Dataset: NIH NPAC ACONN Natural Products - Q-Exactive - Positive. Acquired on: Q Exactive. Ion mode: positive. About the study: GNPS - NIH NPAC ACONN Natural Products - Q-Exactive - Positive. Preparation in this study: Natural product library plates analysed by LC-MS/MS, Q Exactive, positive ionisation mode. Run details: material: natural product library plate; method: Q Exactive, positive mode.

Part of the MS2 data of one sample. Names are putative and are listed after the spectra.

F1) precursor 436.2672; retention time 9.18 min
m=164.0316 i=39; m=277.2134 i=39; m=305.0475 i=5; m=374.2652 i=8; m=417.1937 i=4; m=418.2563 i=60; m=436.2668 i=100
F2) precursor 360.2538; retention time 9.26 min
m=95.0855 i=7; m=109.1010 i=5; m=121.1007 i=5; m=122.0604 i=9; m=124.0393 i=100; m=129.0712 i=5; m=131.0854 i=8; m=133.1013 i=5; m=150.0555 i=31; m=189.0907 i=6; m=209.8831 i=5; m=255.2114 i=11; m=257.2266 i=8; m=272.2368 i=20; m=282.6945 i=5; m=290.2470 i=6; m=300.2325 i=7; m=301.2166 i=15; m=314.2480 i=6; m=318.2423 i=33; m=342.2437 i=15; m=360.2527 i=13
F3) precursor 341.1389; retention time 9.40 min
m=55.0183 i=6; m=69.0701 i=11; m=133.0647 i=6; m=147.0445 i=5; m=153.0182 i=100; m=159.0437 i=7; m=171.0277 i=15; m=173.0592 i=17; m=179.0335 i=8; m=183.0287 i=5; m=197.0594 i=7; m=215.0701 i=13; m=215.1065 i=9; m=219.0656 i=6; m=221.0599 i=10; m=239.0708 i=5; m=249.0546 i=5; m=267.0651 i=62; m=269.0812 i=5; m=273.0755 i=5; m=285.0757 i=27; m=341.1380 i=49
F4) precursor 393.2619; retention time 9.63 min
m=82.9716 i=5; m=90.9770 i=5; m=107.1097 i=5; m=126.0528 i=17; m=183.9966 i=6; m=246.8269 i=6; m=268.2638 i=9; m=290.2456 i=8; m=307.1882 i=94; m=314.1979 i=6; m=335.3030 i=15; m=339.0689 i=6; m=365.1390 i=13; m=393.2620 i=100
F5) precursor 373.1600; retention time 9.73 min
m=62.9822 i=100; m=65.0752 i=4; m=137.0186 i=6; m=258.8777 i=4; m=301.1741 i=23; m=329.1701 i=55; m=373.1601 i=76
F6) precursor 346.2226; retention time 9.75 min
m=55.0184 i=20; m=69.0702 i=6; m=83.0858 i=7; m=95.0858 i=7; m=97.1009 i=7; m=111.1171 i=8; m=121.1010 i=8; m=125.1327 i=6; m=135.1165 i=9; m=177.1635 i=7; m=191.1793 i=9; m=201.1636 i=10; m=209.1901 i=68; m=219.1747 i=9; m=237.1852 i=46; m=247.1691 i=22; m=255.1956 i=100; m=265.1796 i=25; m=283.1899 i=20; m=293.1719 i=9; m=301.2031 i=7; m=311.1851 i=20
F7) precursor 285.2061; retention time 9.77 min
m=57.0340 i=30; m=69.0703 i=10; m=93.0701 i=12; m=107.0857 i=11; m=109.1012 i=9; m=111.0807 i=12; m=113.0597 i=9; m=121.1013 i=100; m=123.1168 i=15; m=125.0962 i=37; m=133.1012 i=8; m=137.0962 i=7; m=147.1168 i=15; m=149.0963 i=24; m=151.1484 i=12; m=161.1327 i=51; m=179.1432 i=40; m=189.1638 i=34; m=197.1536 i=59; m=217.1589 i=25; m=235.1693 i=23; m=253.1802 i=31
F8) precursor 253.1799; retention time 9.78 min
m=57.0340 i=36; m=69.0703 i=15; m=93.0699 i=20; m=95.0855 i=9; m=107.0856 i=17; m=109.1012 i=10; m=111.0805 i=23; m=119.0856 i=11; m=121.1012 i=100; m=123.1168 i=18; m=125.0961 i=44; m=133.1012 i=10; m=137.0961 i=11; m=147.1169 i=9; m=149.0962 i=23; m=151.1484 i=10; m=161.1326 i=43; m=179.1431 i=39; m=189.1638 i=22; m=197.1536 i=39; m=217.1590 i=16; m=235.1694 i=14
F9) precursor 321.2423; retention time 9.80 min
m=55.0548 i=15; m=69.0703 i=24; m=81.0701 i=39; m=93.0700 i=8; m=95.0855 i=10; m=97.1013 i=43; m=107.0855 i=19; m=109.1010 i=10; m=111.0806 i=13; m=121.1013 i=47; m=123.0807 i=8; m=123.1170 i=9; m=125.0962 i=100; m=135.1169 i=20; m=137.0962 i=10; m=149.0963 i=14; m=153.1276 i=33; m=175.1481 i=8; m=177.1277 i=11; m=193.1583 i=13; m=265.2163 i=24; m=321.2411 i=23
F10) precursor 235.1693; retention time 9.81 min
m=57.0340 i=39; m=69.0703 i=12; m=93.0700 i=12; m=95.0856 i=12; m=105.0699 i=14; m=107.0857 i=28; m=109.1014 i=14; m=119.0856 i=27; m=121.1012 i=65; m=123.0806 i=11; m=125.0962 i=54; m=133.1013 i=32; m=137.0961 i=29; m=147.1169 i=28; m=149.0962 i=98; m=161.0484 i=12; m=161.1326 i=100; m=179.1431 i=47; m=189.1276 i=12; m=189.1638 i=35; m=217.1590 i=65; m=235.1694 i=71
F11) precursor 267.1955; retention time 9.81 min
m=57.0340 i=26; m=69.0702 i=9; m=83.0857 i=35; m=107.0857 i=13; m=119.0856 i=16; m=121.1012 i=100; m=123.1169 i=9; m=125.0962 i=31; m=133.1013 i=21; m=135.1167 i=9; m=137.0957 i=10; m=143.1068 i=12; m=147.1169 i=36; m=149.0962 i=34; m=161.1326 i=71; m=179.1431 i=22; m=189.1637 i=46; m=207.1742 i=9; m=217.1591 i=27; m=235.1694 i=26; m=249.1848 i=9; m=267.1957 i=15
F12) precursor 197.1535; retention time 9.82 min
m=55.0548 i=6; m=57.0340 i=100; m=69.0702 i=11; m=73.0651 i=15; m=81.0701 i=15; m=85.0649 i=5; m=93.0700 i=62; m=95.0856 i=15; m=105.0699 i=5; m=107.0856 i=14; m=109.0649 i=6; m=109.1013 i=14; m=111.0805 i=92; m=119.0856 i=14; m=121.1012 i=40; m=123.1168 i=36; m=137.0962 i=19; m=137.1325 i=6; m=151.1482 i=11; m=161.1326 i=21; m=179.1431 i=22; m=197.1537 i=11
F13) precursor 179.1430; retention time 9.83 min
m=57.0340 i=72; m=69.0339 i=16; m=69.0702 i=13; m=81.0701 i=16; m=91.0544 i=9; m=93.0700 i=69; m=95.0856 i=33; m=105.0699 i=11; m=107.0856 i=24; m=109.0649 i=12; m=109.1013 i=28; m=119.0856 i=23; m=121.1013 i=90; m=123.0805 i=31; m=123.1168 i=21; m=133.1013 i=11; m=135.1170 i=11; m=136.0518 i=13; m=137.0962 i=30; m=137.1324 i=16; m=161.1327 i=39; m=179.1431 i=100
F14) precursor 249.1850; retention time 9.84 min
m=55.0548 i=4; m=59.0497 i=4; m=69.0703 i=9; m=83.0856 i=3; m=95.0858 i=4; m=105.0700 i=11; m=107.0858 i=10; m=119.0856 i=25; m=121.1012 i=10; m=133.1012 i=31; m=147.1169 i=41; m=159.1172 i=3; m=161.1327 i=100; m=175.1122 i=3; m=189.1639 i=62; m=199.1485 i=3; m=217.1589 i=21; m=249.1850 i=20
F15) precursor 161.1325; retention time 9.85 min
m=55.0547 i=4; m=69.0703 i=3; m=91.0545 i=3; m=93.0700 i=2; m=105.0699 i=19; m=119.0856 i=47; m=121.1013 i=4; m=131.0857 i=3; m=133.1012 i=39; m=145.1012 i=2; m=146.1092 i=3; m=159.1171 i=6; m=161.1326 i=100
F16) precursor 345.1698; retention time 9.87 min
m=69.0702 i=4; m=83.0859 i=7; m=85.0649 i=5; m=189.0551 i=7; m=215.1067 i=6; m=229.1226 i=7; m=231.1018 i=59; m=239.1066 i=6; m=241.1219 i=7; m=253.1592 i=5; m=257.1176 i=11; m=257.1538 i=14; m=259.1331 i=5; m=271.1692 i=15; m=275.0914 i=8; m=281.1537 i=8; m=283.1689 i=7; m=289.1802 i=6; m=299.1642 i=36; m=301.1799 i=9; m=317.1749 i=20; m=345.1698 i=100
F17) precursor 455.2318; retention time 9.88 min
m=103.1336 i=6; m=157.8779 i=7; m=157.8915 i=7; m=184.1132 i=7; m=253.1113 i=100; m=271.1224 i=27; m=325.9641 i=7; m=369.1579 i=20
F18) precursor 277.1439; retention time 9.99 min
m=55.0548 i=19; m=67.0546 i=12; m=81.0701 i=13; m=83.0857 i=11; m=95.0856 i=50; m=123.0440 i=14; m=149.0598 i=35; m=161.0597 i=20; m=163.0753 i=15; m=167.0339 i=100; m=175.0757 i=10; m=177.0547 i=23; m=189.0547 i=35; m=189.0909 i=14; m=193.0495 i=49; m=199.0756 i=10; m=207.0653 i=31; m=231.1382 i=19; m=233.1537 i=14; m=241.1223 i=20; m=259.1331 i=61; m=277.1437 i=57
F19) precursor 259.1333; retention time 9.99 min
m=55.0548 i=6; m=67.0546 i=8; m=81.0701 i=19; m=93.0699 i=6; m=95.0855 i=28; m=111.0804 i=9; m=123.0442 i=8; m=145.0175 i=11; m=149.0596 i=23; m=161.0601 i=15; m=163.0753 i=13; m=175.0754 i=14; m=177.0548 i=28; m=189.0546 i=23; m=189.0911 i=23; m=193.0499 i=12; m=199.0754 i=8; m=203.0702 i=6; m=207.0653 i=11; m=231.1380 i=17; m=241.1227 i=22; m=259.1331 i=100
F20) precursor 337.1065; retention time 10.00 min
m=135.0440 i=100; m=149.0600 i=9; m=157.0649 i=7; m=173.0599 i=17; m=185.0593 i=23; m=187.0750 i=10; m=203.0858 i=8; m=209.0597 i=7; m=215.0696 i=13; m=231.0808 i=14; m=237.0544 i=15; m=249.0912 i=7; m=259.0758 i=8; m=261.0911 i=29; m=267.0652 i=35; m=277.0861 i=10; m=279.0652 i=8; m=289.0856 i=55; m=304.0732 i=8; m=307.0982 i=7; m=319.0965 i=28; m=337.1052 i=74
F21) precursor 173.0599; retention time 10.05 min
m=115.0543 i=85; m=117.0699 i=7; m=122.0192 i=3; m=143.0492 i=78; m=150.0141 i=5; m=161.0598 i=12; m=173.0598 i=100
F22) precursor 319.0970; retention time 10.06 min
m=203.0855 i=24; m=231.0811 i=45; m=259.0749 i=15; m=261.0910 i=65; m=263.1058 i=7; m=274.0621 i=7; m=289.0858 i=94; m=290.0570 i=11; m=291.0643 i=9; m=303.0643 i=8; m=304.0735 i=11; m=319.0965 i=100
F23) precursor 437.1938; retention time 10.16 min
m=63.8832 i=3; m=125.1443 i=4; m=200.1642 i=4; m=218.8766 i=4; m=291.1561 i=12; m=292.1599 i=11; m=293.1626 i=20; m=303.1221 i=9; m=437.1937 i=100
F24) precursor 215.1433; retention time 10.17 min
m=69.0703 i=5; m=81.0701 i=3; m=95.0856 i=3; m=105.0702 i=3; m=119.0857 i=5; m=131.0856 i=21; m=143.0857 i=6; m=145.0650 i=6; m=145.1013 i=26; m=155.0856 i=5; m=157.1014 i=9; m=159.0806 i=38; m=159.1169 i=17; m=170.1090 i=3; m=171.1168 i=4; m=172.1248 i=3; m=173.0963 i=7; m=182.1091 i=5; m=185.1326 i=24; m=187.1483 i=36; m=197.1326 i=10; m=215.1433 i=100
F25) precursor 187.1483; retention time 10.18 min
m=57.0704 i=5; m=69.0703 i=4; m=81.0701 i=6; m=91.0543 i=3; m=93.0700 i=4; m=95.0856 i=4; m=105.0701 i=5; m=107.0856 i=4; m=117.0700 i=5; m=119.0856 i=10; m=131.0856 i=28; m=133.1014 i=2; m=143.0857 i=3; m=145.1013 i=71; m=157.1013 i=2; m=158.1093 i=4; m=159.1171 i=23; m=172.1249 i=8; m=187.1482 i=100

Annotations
F1 (436.2672): Likely formula C22H39NO6 ([M+Na]+, ion C22H39NNaO6+). Class: Carboxylic acids and derivatives.
Ranked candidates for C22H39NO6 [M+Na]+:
  CCCCCCC(O)CCCCCCC=CC(O)C1OC(=O)C(NC(C)=O)C1O (0.31)
  other (0.69)
Annotated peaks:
  164.0316 = C6H7NNaO3+
  277.2134 = C16H30NaO2+
  374.2652 = C21H37NNaO3+
  418.2563 = C22H37NNaO5+
  436.2668 = C22H39NNaO6+ (precursor)
F2 (360.2538): The ion is C22H34NO3+.
Annotated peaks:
  95.0855 = C7H11+
  109.1010 = C8H13+
  121.1007 = C9H13+
  122.0604 = C7H8NO+
  124.0393 = C6H6NO2+
  131.0854 = C10H11+
  133.1013 = C10H13+
  150.0555 = C8H8NO2+
  189.0907 = C12H13O2+
  255.2114 = C19H27+
  257.2266 = C19H29+
  272.2368 = C19H30N+
  290.2470 = C19H32NO+
  300.2325 = C20H30NO+
  301.2166 = C20H29O2+
  314.2480 = C21H32NO+
  318.2423 = C20H32NO2+
  342.2437 = C22H32NO2+
  360.2527 = C22H34NO3+ (precursor)
F3 (341.1389): Level 3: C20H20O5 | [M+H]+ | 5,7-dihydroxy-2-[4-hydroxy-3-(3-methylbut-2-enyl)phenyl]-2,3-dihydrochromen-4-one or isomer | C1C(=O)c2c(O)cc(O)cc2OC1c1ccc(O)c(CC=C(C)C)c1. Compound class: Flavonoids.
Annotated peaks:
  133.0647 = C9H9O+
  147.0445 = C9H7O2+
  153.0182 = C7H5O4+
  159.0437 = C10H7O2+
  173.0592 = C11H9O2+
  183.0287 = C8H7O5+
  197.0594 = C13H9O2+
  215.0701 = C13H11O3+
  215.1065 = C14H15O2+
  219.0656 = C12H11O4+
  239.0708 = C15H11O3+
  267.0651 = C16H11O4+
  273.0755 = C15H13O5+
  285.0757 = C16H13O5+
  341.1380 = C20H21O5+ (precursor)
F4 (393.2619): Unassigned.
F5 (373.1600): No annotation.
F6 (346.2226): Tentative: 2-[(1S)-1-carboxyundecyl]-5-oxotetrahydrofuran-2-carboxylic acid (C17H28O6, [M+NH4]+), CCCCCCCCCCC(C(=O)O)C1(C(=O)O)CCC(=O)O1, or a close isomer. Chain, branch and double-bond positions are not determined. Class: Carboxylic acids and derivatives.
Annotated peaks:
  201.1636 = C15H21+
  209.1901 = C14H25O+
  237.1852 = C15H25O2+
  247.1691 = C16H23O2+
  255.1956 = C15H27O3+
  265.1796 = C16H25O3+
  283.1899 = C16H27O4+
  311.1851 = C17H27O5+
F7 (285.2061): The ion is C16H29O4+.
Annotated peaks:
  57.0340 = C3H5O+
  69.0703 = C5H9+
  93.0701 = C7H9+
  107.0857 = C8H11+
  109.1012 = C8H13+
  111.0807 = C7H11O+
  113.0597 = C6H9O2+
  121.1013 = C9H13+
  123.1168 = C9H15+
  125.0962 = C8H13O+
  133.1012 = C10H13+
  137.0962 = C9H13O+
  147.1168 = C11H15+
  149.0963 = C10H13O+
  151.1484 = C11H19+
  179.1432 = C12H19O+
  189.1638 = C14H21+
  197.1536 = C12H21O2+
  217.1589 = C15H21O+
  235.1693 = C15H23O2+
  253.1802 = C15H25O3+
F8 (253.1799): The ion is C15H25O3+. May be an in-source fragment of F7.
Annotated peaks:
  57.0340 = C3H5O+
  69.0703 = C5H9+
  93.0699 = C7H9+
  95.0855 = C7H11+
  107.0856 = C8H11+
  109.1012 = C8H13+
  111.0805 = C7H11O+
  119.0856 = C9H11+
  121.1012 = C9H13+
  123.1168 = C9H15+
  125.0961 = C8H13O+
  133.1012 = C10H13+
  137.0961 = C9H13O+
  147.1169 = C11H15+
  149.0962 = C10H13O+
  151.1484 = C11H19+
  161.1326 = C12H17+
  179.1431 = C12H19O+
  189.1638 = C14H21+
  197.1536 = C12H21O2+
  217.1590 = C15H21O+
  235.1694 = C15H23O2+
F9 (321.2423): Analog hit: FA 18:3;O2 | [M+H-H2O]+ | delta +28.0313 | +C2H4. (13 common, 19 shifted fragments) That gives C20H33O3+. The link is tentative.
Annotated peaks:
  55.0548 = C4H7+
  69.0703 = C5H9+
  81.0701 = C6H9+
  93.0700 = C7H9+
  95.0855 = C7H11+
  97.1013 = C7H13+
  107.0855 = C8H11+
  109.1010 = C8H13+
  111.0806 = C7H11O+
  121.1013 = C9H13+
  123.0807 = C8H11O+
  123.1170 = C9H15+
  125.0962 = C8H13O+
  135.1169 = C10H15+
  137.0962 = C9H13O+
  149.0963 = C10H13O+
  153.1276 = C10H17O+
  175.1481 = C13H19+
  177.1277 = C12H17O+
  321.2411 = C20H33O3+ (precursor)
F10 (235.1693): The ion is C15H23O2+. May be an in-source fragment of F7.
Annotated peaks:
  57.0340 = C3H5O+
  69.0703 = C5H9+
  93.0700 = C7H9+
  95.0856 = C7H11+
  105.0699 = C8H9+
  107.0857 = C8H11+
  109.1014 = C8H13+
  119.0856 = C9H11+
  121.1012 = C9H13+
  123.0806 = C8H11O+
  125.0962 = C8H13O+
  133.1013 = C10H13+
  137.0961 = C9H13O+
  147.1169 = C11H15+
  149.0962 = C10H13O+
  161.1326 = C12H17+
  179.1431 = C12H19O+
  189.1276 = C13H17O+
  189.1638 = C14H21+
  217.1590 = C15H21O+
  235.1694 = C15H23O2+ (precursor)
F11 (267.1955): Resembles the [M+H]+ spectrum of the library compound (CCCCCCC1OC23OC1CCC2CCC(O)C3O, m/z 285.2060); the precursor differs by -H2O. 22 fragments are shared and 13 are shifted. That gives C16H27O3+. Treat the relationship as a lead only.
Annotated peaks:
  57.0340 = C3H5O+
  69.0702 = C5H9+
  83.0857 = C6H11+
  107.0857 = C8H11+
  119.0856 = C9H11+
  121.1012 = C9H13+
  123.1169 = C9H15+
  125.0962 = C8H13O+
  133.1013 = C10H13+
  135.1167 = C10H15+
  137.0957 = C9H13O+
  143.1068 = C8H15O2+
  147.1169 = C11H15+
  149.0962 = C10H13O+
  161.1326 = C12H17+
  179.1431 = C12H19O+
  189.1637 = C14H21+
  207.1742 = C14H23O+
  217.1591 = C15H21O+
  235.1694 = C15H23O2+
  249.1848 = C16H25O2+
  267.1957 = C16H27O3+ (precursor)
F12 (197.1535): The ion is C12H21O2+. May be an in-source fragment of F7.
Annotated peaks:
  55.0548 = C4H7+
  57.0340 = C3H5O+
  69.0702 = C5H9+
  73.0651 = C4H9O+
  81.0701 = C6H9+
  85.0649 = C5H9O+
  93.0700 = C7H9+
  95.0856 = C7H11+
  105.0699 = C8H9+
  107.0856 = C8H11+
  109.0649 = C7H9O+
  109.1013 = C8H13+
  111.0805 = C7H11O+
  119.0856 = C9H11+
  121.1012 = C9H13+
  123.1168 = C9H15+
  137.0962 = C9H13O+
  137.1325 = C10H17+
  151.1482 = C11H19+
  161.1326 = C12H17+
  179.1431 = C12H19O+
  197.1537 = C12H21O2+ (precursor)
F13 (179.1430): The ion is C12H19O+. Possibly an in-source product of F7.
Annotated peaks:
  57.0340 = C3H5O+
  69.0339 = C4H5O+
  69.0702 = C5H9+
  81.0701 = C6H9+
  91.0544 = C7H7+
  93.0700 = C7H9+
  95.0856 = C7H11+
  105.0699 = C8H9+
  107.0856 = C8H11+
  109.0649 = C7H9O+
  109.1013 = C8H13+
  119.0856 = C9H11+
  121.1013 = C9H13+
  123.0805 = C8H11O+
  123.1168 = C9H15+
  133.1013 = C10H13+
  135.1170 = C10H15+
  137.0962 = C9H13O+
  137.1324 = C10H17+
  161.1327 = C12H17+
  179.1431 = C12H19O+ (precursor)
F14 (249.1850): The ion is C16H25O2+.
Annotated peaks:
  69.0703 = C5H9+
  95.0858 = C7H11+
  105.0700 = C8H9+
  107.0858 = C8H11+
  119.0856 = C9H11+
  121.1012 = C9H13+
  133.1012 = C10H13+
  147.1169 = C11H15+
  161.1327 = C12H17+
  189.1639 = C14H21+
  217.1589 = C15H21O+
  249.1850 = C16H25O2+ (precursor)
F15 (161.1325): The ion is C12H17+. May be an in-source fragment of F10.
Annotated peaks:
  55.0547 = C4H7+
  69.0703 = C5H9+
  91.0545 = C7H7+
  93.0700 = C7H9+
  105.0699 = C8H9+
  119.0856 = C9H11+
  121.1013 = C9H13+
  131.0857 = C10H11+
  133.1012 = C10H13+
  161.1326 = C12H17+ (precursor)
F16 (345.1698): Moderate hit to Galdosol, CC(C)c1cc2c(c(O)c1O)C13CCCC(C)(C)C1C(OC3=O)C2=O; C20H24O5 as [M+H]+. The formula is firmer than the structure. Compound class: Lipids and lipid-like molecules > Prenol lipids.
Annotated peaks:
  189.0551 = C11H9O3+
  215.1067 = C14H15O2+
  229.1226 = C15H17O2+
  231.1018 = C14H15O3+
  239.1066 = C16H15O2+
  241.1219 = C16H17O2+
  257.1176 = C16H17O3+
  257.1538 = C17H21O2+
  259.1331 = C16H19O3+
  271.1692 = C18H23O2+
  275.0914 = C15H15O5+
  281.1537 = C19H21O2+
  289.1802 = C18H25O3+
  299.1642 = C19H23O3+
  301.1799 = C19H25O3+
  317.1749 = C19H25O4+
  345.1698 = C20H25O5+ (precursor)
F17 (455.2318): Unknown.
F18 (277.1439): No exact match. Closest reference: 6,8-dihydroxy-3-(10-hydroxyundecyl)-3,4-dihydroisochromen-1-one, CC(O)CCCCCCCCCC1Cc2cc(O)cc(O)c2C(=O)O1 ([M+H-H2O]+ 333.2060), shifted by -56.0626 (-C4H8). 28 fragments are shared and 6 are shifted. That gives C16H21O4+. The formula is firmer than the structure.
Annotated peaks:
  55.0548 = C4H7+
  67.0546 = C5H7+
  81.0701 = C6H9+
  83.0857 = C6H11+
  95.0856 = C7H11+
  123.0440 = C7H7O2+
  149.0598 = C9H9O2+
  161.0597 = C10H9O2+
  163.0753 = C10H11O2+
  167.0339 = C8H7O4+
  175.0757 = C11H11O2+
  177.0547 = C10H9O3+
  189.0547 = C11H9O3+
  189.0909 = C12H13O2+
  193.0495 = C10H9O4+
  199.0756 = C13H11O2+
  207.0653 = C11H11O4+
  231.1382 = C15H19O2+
  241.1223 = C16H17O2+
  259.1331 = C16H19O3+
  277.1437 = C16H21O4+ (precursor)
F19 (259.1333): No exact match. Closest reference: 6,8-dihydroxy-3-(10-hydroxyundecyl)-3,4-dihydroisochromen-1-one, CC(O)CCCCCCCCCC1Cc2cc(O)cc(O)c2C(=O)O1 ([M+H-2H2O]+ 315.1955), shifted by -56.0626 (-C4H8). 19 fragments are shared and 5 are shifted. Ion formula C16H19O3+. The scaffold is a hypothesis. Co-elutes with F18, which gives this ion as a fragment: possibly formed in the source.
Annotated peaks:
  55.0548 = C4H7+
  67.0546 = C5H7+
  81.0701 = C6H9+
  93.0699 = C7H9+
  95.0855 = C7H11+
  123.0442 = C7H7O2+
  149.0596 = C9H9O2+
  161.0601 = C10H9O2+
  163.0753 = C10H11O2+
  175.0754 = C11H11O2+
  177.0548 = C10H9O3+
  189.0546 = C11H9O3+
  189.0911 = C12H13O2+
  199.0754 = C13H11O2+
  231.1380 = C15H19O2+
  241.1227 = C16H17O2+
  259.1331 = C16H19O3+ (precursor)
F20 (337.1065): C20H18O6, seen as [M+H-H2O]+. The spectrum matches Sesamin, c1cc2c(cc1C1OCC3C(c4ccc5c(c4)OCO5)OCC13)OCO2 (MSI level 2). Regioisomers cannot be ruled out by MS2. Compound class: Furanoid lignans.
Annotated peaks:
  135.0440 = C8H7O2+
  149.0600 = C9H9O2+
  157.0649 = C11H9O+
  173.0599 = C11H9O2+
  185.0593 = C12H9O2+
  187.0750 = C12H11O2+
  203.0858 = C16H11+
  209.0597 = C14H9O2+
  215.0696 = C13H11O3+
  231.0808 = C17H11O+
  237.0544 = C15H9O3+
  249.0912 = C17H13O2+
  259.0758 = C18H11O2+
  261.0911 = C18H13O2+
  267.0652 = C16H11O4+
  277.0861 = C18H13O3+
  279.0652 = C17H11O4+
  289.0856 = C19H13O3+
  319.0965 = C20H15O4+
  337.1052 = C20H17O5+ (precursor)
F21 (173.0599): The ion is C11H9O2+. Co-elutes with F20, which gives this ion as a fragment: possibly formed in the source.
Annotated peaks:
  115.0543 = C9H7+
  117.0699 = C9H9+
  143.0492 = C10H7O+
  173.0598 = C11H9O2+ (precursor)
F22 (319.0970): The ion is C20H15O4+.
Annotated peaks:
  203.0855 = C16H11+
  231.0811 = C17H11O+
  259.0749 = C18H11O2+
  261.0910 = C18H13O2+
  263.1058 = C18H15O2+
  289.0858 = C19H13O3+
  290.0570 = C18H10O4+•
  291.0643 = C18H11O4+
  303.0643 = C19H11O4+
  304.0735 = C19H12O4+•
  319.0965 = C20H15O4+ (precursor)
F23 (437.1938): Not annotated.
F24 (215.1433): The ion is C15H19O+.
Annotated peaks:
  69.0703 = C5H9+
  81.0701 = C6H9+
  95.0856 = C7H11+
  105.0702 = C8H9+
  119.0857 = C9H11+
  131.0856 = C10H11+
  143.0857 = C11H11+
  145.0650 = C10H9O+
  145.1013 = C11H13+
  155.0856 = C12H11+
  157.1014 = C12H13+
  159.0806 = C11H11O+
  159.1169 = C12H15+
  171.1168 = C13H15+
  173.0963 = C12H13O+
  182.1091 = C14H14+•
  185.1326 = C14H17+
  187.1483 = C14H19+
  197.1326 = C15H17+
  215.1433 = C15H19O+ (precursor)
F25 (187.1483): The ion is C14H19+. May be an in-source fragment of F24.
Annotated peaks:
  57.0704 = C4H9+
  69.0703 = C5H9+
  81.0701 = C6H9+
  91.0543 = C7H7+
  93.0700 = C7H9+
  95.0856 = C7H11+
  105.0701 = C8H9+
  107.0856 = C8H11+
  117.0700 = C9H9+
  119.0856 = C9H11+
  131.0856 = C10H11+
  143.0857 = C11H11+
  145.1013 = C11H13+
  159.1171 = C12H15+
  172.1249 = C13H16+•
  187.1482 = C14H19+ (precursor)
